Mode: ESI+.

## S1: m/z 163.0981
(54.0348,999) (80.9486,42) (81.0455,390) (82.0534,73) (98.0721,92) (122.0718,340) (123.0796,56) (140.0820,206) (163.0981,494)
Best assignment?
Peaks explained: 122.0718 C6H8N3+, 98.0721 C4H8N3+, 81.0455 C4H5N2+, 54.0348 C3H4N+. The ion is C8H11N4+. Estimated probability 1.00. Observed at 784 s.

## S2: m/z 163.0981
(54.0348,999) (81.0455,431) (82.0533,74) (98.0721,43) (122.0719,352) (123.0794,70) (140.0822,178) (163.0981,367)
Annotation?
Peaks explained: 122.0719 C6H8N3+, 98.0721 C4H8N3+, 81.0455 C4H5N2+, 54.0348 C3H4N+. The ion is C8H11N4+. Estimated probability 1.00. Observed at 774 s.

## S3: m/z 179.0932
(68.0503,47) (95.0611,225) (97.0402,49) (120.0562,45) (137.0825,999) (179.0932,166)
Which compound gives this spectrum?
Assigned ions: 137.0825 C6H9N4+, 95.0611 C5H7N2+. The ion is C8H11N4O+. Estimated probability 1.00. Observed at 772 s.

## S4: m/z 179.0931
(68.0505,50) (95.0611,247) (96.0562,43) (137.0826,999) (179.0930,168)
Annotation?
The ion is C8H11N4O+. Estimated probability 1.00. Observed at 784 s.

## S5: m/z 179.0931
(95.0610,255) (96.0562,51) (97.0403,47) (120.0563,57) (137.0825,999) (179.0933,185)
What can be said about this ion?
The ion is C8H11N4O+. Estimated probability 1.00. Observed at 766 s.

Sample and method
MS platform: Q Exactive
Treatment: chemical mixture added
Method: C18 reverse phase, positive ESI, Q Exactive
Extract: methanol-water 1:1
Run type: medium control
Time: 0 h
Study: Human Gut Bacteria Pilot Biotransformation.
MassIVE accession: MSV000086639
